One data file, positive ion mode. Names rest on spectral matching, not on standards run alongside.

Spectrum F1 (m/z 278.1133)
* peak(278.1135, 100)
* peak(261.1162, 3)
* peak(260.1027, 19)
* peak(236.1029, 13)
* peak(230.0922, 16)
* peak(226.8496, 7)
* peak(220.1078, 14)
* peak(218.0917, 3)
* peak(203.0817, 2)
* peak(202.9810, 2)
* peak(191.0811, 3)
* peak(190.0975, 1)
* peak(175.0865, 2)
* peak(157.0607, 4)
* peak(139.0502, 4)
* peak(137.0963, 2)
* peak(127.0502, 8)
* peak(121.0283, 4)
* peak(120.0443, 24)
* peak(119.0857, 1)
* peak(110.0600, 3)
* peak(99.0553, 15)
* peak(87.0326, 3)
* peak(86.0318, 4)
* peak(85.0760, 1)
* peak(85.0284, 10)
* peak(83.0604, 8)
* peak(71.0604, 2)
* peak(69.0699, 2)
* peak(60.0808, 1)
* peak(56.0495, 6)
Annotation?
C13H16N3O4+; most likely C13H15N3O4 as [M+H]+. No structure assigned. Collision energy 30.
Assigned peaks: m/z 278.1135 C13H16N3O4+ precursor | m/z 260.1027 C13H14N3O3+ | m/z 236.1029 C11H14N3O3+ | m/z 230.0922 C12H12N3O2+ | m/z 220.1078 C11H14N3O2+ | m/z 218.0917 C11H12N3O2+ | m/z 203.0817 C11H11N2O2+ | m/z 191.0811 C10H11N2O2+ | m/z 190.0975 C10H12N3O+ | m/z 175.0865 C10H11N2O+ | m/z 157.0607 C6H9N2O3+ | m/z 139.0502 C6H7N2O2+ | m/z 137.0963 C9H13O+ | m/z 127.0502 C5H7N2O2+ | m/z 121.0283 C7H5O2+ | m/z 120.0443 C7H6NO+ | m/z 119.0857 C9H11+ | m/z 110.0600 C6H8NO+ | m/z 99.0553 C4H7N2O+ | m/z 85.0760 C4H9N2+ | m/z 85.0284 C4H5O2+ | m/z 83.0604 C4H7N2+ | m/z 71.0604 C3H7N2+ | m/z 69.0699 C5H9+ | m/z 60.0808 C3H10N+ | m/z 56.0495 C3H6N+

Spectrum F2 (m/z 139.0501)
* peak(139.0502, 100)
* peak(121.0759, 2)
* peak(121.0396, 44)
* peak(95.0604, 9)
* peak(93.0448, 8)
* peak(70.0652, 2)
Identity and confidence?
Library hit: Urocanic acid; C6H6N2O2; [M+H]+; O=C(O)C=Cc1cnc[nH]1. Collision energy 30.
Assigned peaks: m/z 139.0502 C6H7N2O2+ precursor | m/z 121.0396 C6H5N2O+ | m/z 95.0604 C5H7N2+ | m/z 93.0448 C5H5N2+

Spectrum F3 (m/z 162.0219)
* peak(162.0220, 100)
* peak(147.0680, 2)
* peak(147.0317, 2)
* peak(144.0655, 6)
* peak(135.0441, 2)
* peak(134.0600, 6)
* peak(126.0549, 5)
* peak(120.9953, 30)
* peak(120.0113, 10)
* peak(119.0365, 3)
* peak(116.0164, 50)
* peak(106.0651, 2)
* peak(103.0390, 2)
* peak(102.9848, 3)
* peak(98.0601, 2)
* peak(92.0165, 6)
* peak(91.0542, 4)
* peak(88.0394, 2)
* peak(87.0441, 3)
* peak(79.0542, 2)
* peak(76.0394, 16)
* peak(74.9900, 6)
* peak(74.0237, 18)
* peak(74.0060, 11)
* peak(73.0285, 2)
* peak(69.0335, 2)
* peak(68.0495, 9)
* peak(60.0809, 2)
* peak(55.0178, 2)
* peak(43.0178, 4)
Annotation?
Ion formula C5H8NO3S+; adduct and structure open. Collision energy 30.
Assigned peaks: m/z 162.0220 C5H8NO3S+ precursor | m/z 120.9953 C3H5O3S+ | m/z 120.0113 C3H6NO2S+ | m/z 116.0164 C4H6NOS+ | m/z 102.9848 C3H3O2S+ | m/z 98.0601 C5H8NO+ | m/z 92.0165 C2H6NOS+ | m/z 88.0394 C3H6NO2+ | m/z 87.0441 C4H7O2+ | m/z 76.0394 C2H6NO2+ | m/z 74.9900 C2H3OS+ | m/z 74.0237 C2H4NO2+ | m/z 74.0060 C2H4NS+ | m/z 73.0285 C3H5O2+ | m/z 68.0495 C4H6N+ | m/z 55.0178 C3H3O+ | m/z 43.0178 C2H3O+

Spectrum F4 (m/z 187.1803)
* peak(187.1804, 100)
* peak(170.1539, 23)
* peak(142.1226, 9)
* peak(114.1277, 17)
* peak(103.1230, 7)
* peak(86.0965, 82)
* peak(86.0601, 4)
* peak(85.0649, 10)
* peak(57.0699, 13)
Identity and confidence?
C10H23N2O+; most likely C10H22N2O as [M+H]+. No structure assigned. Collision energy 30.
Candidates for C10H22N2O [M+H]+, with the chance of each: C5:0 Cadaverine, CCCCC(=O)NCCCCCN (in silico), p=0.06 | N-(5-aminopentyl)-3-methylbutanamide, CC(C)CC(=O)NCCCCCN (in silico), p=0.05 | not listed, p=0.89
Assigned peaks: m/z 187.1804 C10H23N2O+ precursor | m/z 170.1539 C10H20NO+ | m/z 142.1226 C8H16NO+ | m/z 114.1277 C7H16N+ | m/z 103.1230 C5H15N2+ | m/z 86.0965 C5H12N+ | m/z 86.0601 C4H8NO+ | m/z 85.0649 C5H9O+ | m/z 57.0699 C4H9+

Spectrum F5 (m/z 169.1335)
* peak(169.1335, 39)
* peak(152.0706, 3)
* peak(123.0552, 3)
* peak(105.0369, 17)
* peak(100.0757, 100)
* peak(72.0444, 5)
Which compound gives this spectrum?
Ion formula C9H17N2O+; adduct and structure open. Collision energy 30.
Assigned peaks: m/z 169.1335 C9H17N2O+ precursor | m/z 100.0757 C5H10NO+ | m/z 72.0444 C3H6NO+

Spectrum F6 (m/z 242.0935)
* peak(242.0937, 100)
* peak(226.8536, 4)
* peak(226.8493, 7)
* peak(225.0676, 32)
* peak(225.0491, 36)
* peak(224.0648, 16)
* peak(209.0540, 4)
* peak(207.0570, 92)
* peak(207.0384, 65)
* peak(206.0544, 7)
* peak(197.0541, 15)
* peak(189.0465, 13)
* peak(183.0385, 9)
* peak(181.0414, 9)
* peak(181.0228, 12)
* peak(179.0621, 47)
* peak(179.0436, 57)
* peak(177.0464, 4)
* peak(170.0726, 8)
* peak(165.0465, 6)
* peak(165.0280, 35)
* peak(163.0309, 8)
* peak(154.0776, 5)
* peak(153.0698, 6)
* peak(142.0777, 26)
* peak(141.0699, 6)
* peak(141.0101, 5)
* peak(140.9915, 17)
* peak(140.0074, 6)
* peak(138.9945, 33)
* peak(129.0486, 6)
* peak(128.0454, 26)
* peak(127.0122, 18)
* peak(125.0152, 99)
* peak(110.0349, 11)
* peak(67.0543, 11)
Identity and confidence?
C12H17ClNO2+; most likely C12H13ClO2 as [M+NH4]+. No structure assigned. Collision energy 30.
Candidates for C12H13ClO2 [M+NH4]+, with the chance of each: 2-(2-chlorophenyl)-2-hydroxycyclohexan-1-one, O=C1CCCCC1(O)c1ccccc1Cl, p=0.40 | not listed, p=0.60
Assigned peaks: m/z 242.0937 C12H17ClNO2+ precursor | m/z 225.0676 C12H14ClO2+ | m/z 207.0570 C12H12ClO+ | m/z 189.0465 C12H10Cl+ | m/z 181.0414 C10H10ClO+ | m/z 179.0621 C11H12Cl+ | m/z 177.0464 C11H10Cl+ | m/z 170.0726 C9H13ClN+ | m/z 165.0465 C10H10Cl+ | m/z 163.0309 C10H8Cl+ | m/z 142.0777 C11H10+• | m/z 141.0699 C11H9+ | m/z 141.0101 C7H6ClO+ | m/z 138.9945 C7H4ClO+ | m/z 125.0152 C7H6Cl+ | m/z 67.0543 C5H7+

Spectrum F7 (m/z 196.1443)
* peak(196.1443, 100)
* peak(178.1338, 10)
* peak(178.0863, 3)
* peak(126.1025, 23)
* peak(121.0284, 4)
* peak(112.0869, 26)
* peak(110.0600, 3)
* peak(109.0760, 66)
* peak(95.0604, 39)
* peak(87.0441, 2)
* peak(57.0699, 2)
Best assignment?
Ion formula C10H18N3O+; adduct and structure open. Collision energy 30.
Assigned peaks: m/z 196.1443 C10H18N3O+ precursor | m/z 178.1338 C10H16N3+ | m/z 126.1025 C6H12N3+ | m/z 112.0869 C5H10N3+ | m/z 110.0600 C6H8NO+ | m/z 109.0760 C6H9N2+ | m/z 95.0604 C5H7N2+

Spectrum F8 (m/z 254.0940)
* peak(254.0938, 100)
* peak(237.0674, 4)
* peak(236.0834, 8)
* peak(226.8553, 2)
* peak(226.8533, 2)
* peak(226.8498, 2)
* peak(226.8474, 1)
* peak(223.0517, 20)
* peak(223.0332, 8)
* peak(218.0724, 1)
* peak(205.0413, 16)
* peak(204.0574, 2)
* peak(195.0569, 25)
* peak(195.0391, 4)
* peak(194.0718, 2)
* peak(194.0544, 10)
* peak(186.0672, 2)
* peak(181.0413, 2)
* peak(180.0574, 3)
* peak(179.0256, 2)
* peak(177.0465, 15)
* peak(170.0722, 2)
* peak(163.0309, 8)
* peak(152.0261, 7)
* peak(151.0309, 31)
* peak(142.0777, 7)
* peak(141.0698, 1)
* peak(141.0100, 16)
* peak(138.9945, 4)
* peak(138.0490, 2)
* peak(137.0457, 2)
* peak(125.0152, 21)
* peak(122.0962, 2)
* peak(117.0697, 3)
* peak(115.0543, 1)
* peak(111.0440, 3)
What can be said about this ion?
C13H17ClNO2+; most likely C13H16ClNO2 as [M+H]+. No structure assigned. Collision energy 30.
Candidates for C13H16ClNO2 [M+H]+, with the chance of each: Cyclohexanone, 2-(2-chlorophenyl)-6-hydroxy-2-(methylamino), CNC1(c2ccccc2Cl)CCCC(O)C1=O, p=0.38 | CNC1(c2ccccc2Cl)CCC(O)CC1=O, p=0.11 | 4-Hydroxyketamine, CNC1(c2ccccc2Cl)CC(O)CCC1=O, p=0.06 | not listed, p=0.45
Assigned peaks: m/z 254.0938 C13H17ClNO2+ precursor | m/z 237.0674 C13H14ClO2+ | m/z 236.0834 C13H15ClNO+ | m/z 223.0517 C12H12ClO2+ | m/z 218.0724 C13H13ClN+ | m/z 205.0413 C12H10ClO+ | m/z 204.0574 C12H11ClN+ | m/z 195.0569 C11H12ClO+ | m/z 186.0672 C9H13ClNO+ | m/z 181.0413 C10H10ClO+ | m/z 180.0574 C10H11ClN+ | m/z 179.0256 C10H8ClO+ | m/z 177.0465 C11H10Cl+ | m/z 170.0722 C9H13ClN+ | m/z 163.0309 C10H8Cl+ | m/z 152.0261 C8H7ClN+ | m/z 151.0309 C9H8Cl+ | m/z 142.0777 C11H10+• | m/z 141.0698 C11H9+ | m/z 141.0100 C7H6ClO+ | m/z 138.9945 C7H4ClO+ | m/z 125.0152 C7H6Cl+ | m/z 122.0962 C8H12N+ | m/z 117.0697 C9H9+ | m/z 115.0543 C9H7+ | m/z 111.0440 C6H7O2+
